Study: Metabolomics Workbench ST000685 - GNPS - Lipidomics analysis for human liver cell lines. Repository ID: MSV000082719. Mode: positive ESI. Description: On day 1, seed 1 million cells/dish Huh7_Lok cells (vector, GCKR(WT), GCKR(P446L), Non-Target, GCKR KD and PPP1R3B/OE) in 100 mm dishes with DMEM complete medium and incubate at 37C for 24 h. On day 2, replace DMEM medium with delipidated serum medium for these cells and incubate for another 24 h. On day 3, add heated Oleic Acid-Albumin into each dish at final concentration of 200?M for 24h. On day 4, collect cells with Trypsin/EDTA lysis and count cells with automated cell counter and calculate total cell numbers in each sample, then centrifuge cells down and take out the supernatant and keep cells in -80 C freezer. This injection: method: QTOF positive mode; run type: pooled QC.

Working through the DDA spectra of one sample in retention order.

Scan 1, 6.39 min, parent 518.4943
strong (>30%): 262.2520 [C18H32N+] 518.4937 [C34H64NO2+ (precursor)]
medium (5-30%): 236.2373 [C16H30N+] 250.2509 [C17H32N+] 264.2689 [C18H34N+] 280.2650 [C18H34NO+] 500.4866
weak (<5%): 224.2364 [C15H30N+] 254.2465 [C16H32NO+] 282.2809 488.4813 [C33H62NO+ (loss of CH2O)]
Best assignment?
Composition C34H64NO2+; not identified further.

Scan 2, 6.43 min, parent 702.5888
strong (>30%): 522.5250 [C34H68NO2+ (loss of C6H12O6)] 540.5359 [C34H70NO3+ (loss of C6H10O5)] 702.5891 [C40H80NO8+ (precursor)]
medium (5-30%): 256.2609 [C16H34NO+] 266.2822 [C18H36N+] 284.2949 [C18H38NO+] 302.3049 561.4891
weak (<5%): 504.5131 [C34H66NO+ (loss of C6H14O7)] 684.5788
Annotation?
[M+H]+ of C40H79NO8. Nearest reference: HexCer 34:0;O2; the fit is partial. Only the total of carbons and double bonds is known. (hexosylceramide)

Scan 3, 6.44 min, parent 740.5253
strong (>30%): 599.5050 [C39H67O4+ (loss of C2H8NO4P)] 740.5255 [C41H75NO8P+ (precursor)]
medium (5-30%): 313.2738 [C19H37O3+]
What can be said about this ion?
Composition C41H75NO8P+; not identified further. Likely class: Glycerophospholipids.

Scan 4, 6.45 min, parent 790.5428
strong (>30%): 605.5541 [C39H73O4+ (loss of C6H4NO4P)] 649.5226 [C43H69O4+ (loss of C2H8NO4P)] 790.5476
Annotation?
Level 3: PE 40:7 | C45H76NO8P | [M+H]+. Sum composition; the individual chains are not resolved.

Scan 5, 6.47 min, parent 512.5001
strong (>30%): 494.4931 [C32H64NO2+ (loss of H2O)] 512.5052 [C32H66NO3+ (precursor)]
medium (5-30%): 238.2533 [C16H32N+] 256.2635 [C16H34NO+] 284.2968
weak (<5%): 228.2318 [C14H30NO+] 266.2852 [C18H36N+] 274.2749 476.4853 [C32H62NO+ (loss of 2 H2O)]
Which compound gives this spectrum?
[M+H]+ of Cer 32:0;O2, C32H65NO3.

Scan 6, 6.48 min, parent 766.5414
strong (>30%): 625.5205 [C41H69O4+ (loss of C2H8NO4P)]
medium (5-30%): 339.2898 [C21H39O3+] 625.9766 626.1637 626.5602 627.1501 766.5411 [C43H77NO8P+ (precursor)]
weak (<5%): 203.1793 [C15H23+] 265.2531 330.2800 [C22H36NO+]
Annotation?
Level 3: PE 38:5 | C43H76NO8P | [M+H]+. Sum composition; the individual chains are not resolved.

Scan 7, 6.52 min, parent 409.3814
strong (>30%): 409.3836 [C30H49+ (precursor)]
medium (5-30%): 119.0867 [C9H11+] 121.1012 [C9H13+] 123.1168 [C9H15+] 135.1162 [C10H15+] 147.1159 [C11H15+] 149.1329 [C11H17+] 163.1486 [C12H19+] 191.1799 [C14H23+] 203.1799 [C15H23+] 205.1943 [C15H25+] 217.1940 [C16H25+ (loss of C14H24)] 271.2422 [C20H31+ (loss of C10H18)]
weak (<5%): 69.0751 95.0853 [C7H11+] 107.0857 [C8H11+] 109.1002 [C8H13+] 133.0978 159.1172 [C12H15+] 161.1365 187.1477 [C14H19+] 189.1604 201.1692 219.2056 219.2139 229.1951 [C17H25+ (loss of C13H24)] 297.2594 [C22H33+ (loss of C8H16)] 367.3357 [C27H43+ (loss of C3H6)]
What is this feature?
Composition C30H49+; not identified further.

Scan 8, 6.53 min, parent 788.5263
strong (>30%): 788.5263 [C45H75NO8P+ (precursor)]
medium (5-30%): 184.0732 [C5H15NO4P+] 603.5377 [C39H71O4+ (loss of C6H4NO4P)] 647.5038 [C43H67O4+ (loss of C2H8NO4P)] 745.4822 [C43H70O8P+ (loss of C2H5N)]
weak (<5%): 164.0079 185.0763 186.0774 187.0803 625.5241 665.5141 [C43H69O5+ (loss of C2H6NO3P)] 786.0399
Which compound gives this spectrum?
Formula only (level 4): ion C45H75NO8P+; adduct uncertain.

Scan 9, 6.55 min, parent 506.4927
strong (>30%): 250.2523 [C17H32N+] 506.4944 [C33H64NO2+ (precursor)]
medium (5-30%): 236.2363 [C16H30N+] 268.2620 [C17H34NO+] 488.4791 [C33H62NO+ (loss of H2O)]
weak (<5%): 238.2528 [C16H32N+] 254.2498 264.2696 [C18H34N+] 476.4821 [C32H62NO+ (loss of CH2O)]
Best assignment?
Likely formula C33H65NO3 ([M+H-H2O]+, ion C33H64NO2+). Likely class: Sphingolipids.

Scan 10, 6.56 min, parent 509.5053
strong (>30%): 509.5054 [C32H65N2O2+ (precursor)]
medium (5-30%): 226.2150 [C14H28NO+] 253.2657 254.2488 [C16H32NO+] 271.2750 [C16H35N2O+] 281.2959 [C18H37N2+] 282.2796 [C18H36NO+] 299.3066 [C18H39N2O+] 310.3103 [C20H40NO+ (loss of C12H25NO)]
weak (<5%): 225.2322 243.2417 [C14H31N2O+] 309.3262 [C20H41N2+] 327.3366 [C20H43N2O+ (loss of C12H22O)] 491.4897 491.5053
Best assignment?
Likely formula C32H64N2O2 ([M+H]+, ion C32H65N2O2+). Likely class: Fatty Acyls.
Possible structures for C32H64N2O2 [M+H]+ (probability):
  N-[2-(tetradecanoylamino)ethyl]hexadecanamide, CCCCCCCCCCCCCCCC(=O)NCCNC(=O)CCCCCCCCCCCCC: 50%
  something else: 50%

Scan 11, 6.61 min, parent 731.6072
strong (>30%): 184.0732 731.6088 [C41H84N2O6P+ (precursor)]
medium (5-30%): 590.5251 [C34H73NO4P+ (loss of C7H11NO2)]
What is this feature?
Lipid: SM 36:1;O2 (C41H83N2O6P, [M+H]+). Only the total of carbons and double bonds is known.

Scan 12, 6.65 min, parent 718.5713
strong (>30%): 184.0727 [C5H15NO4P+] 577.5144
medium (5-30%): 185.0759 603.5369 [C39H71O4+ (loss of CH10NO3P)]
What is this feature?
Likely formula C40H80NO7P ([M+H]+, ion C40H81NO7P+). Likely class: Glycerophospholipids.

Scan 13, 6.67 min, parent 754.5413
strong (>30%): 613.5207 [C40H69O4+ (loss of C2H8NO4P)] 754.5407 [C42H77NO8P+ (precursor)]
medium (5-30%): 327.2898 [C20H39O3+]
Best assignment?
Composition C42H77NO8P+; not identified further. Likely class: Glycerophospholipids.

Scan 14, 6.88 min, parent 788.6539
strong (>30%): 184.0723 [C5H15NO4P+] 185.0749 186.0769
medium (5-30%): 124.9992 [C2H6O4P+] 786.0710
What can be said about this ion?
ether phosphatidylcholine; PC O-37:1; C45H90NO7P; [M+H]+.

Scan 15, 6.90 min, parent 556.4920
strong (>30%): 285.2425 [C17H33O3+] 521.4578 [C33H61O4+ (loss of H2O + NH3)]
medium (5-30%): 257.2102 [C15H29O3+] 283.2261 [C17H31O3+] 311.2577 [C19H35O3+] 313.2740 [C19H37O3+] 339.2899 [C21H39O3+] 539.4675 [C33H63O5+ (loss of NH3)] 556.4937 [C33H66NO5+ (precursor)]
Identity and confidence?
Likely formula C33H62O5 ([M+NH4]+, ion C33H66NO5+). Likely class: Glycerolipids.

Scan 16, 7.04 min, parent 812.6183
strong (>30%): 184.0727 [C5H15NO4P+] 812.6202 [C46H87NO8P+ (precursor)]
weak (<5%): 86.0973 124.9994 [C2H6O4P+] 548.3733 [C28H55NO7P+] 810.0049
What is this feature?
Fragments are those of a phosphatidylcholine. Mass fits PC 38:3, C46H86NO8P, as [M+H]+. Only the total of carbons and double bonds is known.

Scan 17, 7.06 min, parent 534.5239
strong (>30%): 264.2683 [C18H34N+] 534.5258 [C35H68NO2+ (precursor)]
medium (5-30%): 252.2678 [C17H34N+] 278.2847 [C19H36N+] 282.2792 [C18H36NO+] 516.5150 [C35H66NO+ (loss of H2O)]
weak (<5%): 504.5142 [C34H66NO+ (loss of CH2O)]
Identity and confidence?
Composition C35H68NO2+; not identified further. Likely class: Sphingolipids.

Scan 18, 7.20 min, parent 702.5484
strong (>30%): 339.2899 [C21H39O3+] 702.5434 [C39H77NO7P+ (precursor)]
medium (5-30%): 311.2601 313.2744 [C19H37O3+] 364.2618 392.2946 [C20H43NO4P+] 561.5232 [C37H69O3+ (loss of C2H8NO4P)]
weak (<5%): 266.2834 [C18H36N+] 390.2773 [C20H41NO4P+] 462.2866 684.5328 [C39H75NO6P+ (loss of H2O)]
Identity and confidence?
Likely formula C39H76NO7P ([M+H]+, ion C39H77NO7P+). Likely class: Glycerophospholipids.

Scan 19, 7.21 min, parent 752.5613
strong (>30%): 363.2895 [C23H39O3+] 752.5610 [C43H79NO7P+ (precursor)]
medium (5-30%): 390.2773 611.5401 [C41H71O3+ (loss of C2H8NO4P)]
weak (<5%): 205.1945 [C15H25+] 271.2401 [C20H31+] 361.2763 392.2916 486.2985 734.5496
What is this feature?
Likely formula C43H78NO7P ([M+H]+, ion C43H79NO7P+). Likely class: Glycerophospholipids.

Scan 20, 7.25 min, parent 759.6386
strong (>30%): 184.0733 759.6391 [C43H88N2O6P+ (precursor)]
medium (5-30%): 618.5562 [C36H77NO4P+ (loss of C7H11NO2)]
What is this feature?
Lipid: SM 38:1;O2 (C43H87N2O6P, [M+H]+). Sum composition; the individual chains are not resolved.

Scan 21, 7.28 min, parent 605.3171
strong (>30%): 279.1151 605.3175 [C33H51O6P2+ (precursor)]
medium (5-30%): 215.1429 [C15H19O+] 223.0518 271.2060 [C19H27O+] 297.1255 335.1780 [C19H28O3P+] 549.2541
weak (<5%): 57.0718 147.1160 159.0798 [C11H11O+] 193.0407 205.0406 213.1633 [C16H21+] 225.0673 241.0622 243.1743 [C17H23O+] 281.1307 287.0244 305.0353 343.0862 353.1881 361.0971 399.1487 417.1602 437.1285 493.1931 603.3718
Best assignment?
C33H50O6P2, [M+H]+: Bis (2,4-di-tert-butylphenyl) pentaerythritol diphosphite or an isomer (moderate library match). CC(C)(C)c1ccc(OP2OCC3(CO2)COP(Oc2ccc(C(C)(C)C)cc2C(C)(C)C)OC3)c(C(C)(C)C)c1

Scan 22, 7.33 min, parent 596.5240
strong (>30%): 339.2892 [C21H39O3+] 561.4880 [C36H65O4+ (loss of H2O + NH3)] 596.5283 [C36H70NO5+ (precursor)]
medium (5-30%): 297.2406 [C18H33O3+] 299.2556 [C18H35O3+] 311.2594 325.2739 [C20H37O3+] 337.2742 [C21H37O3+] 351.2866 [C22H39O3+] 578.5909 579.4991 [C36H67O5+ (loss of NH3)]
weak (<5%): 121.1014
Identity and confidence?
Composition C36H70NO5+; not identified further. Likely class: Glycerolipids.
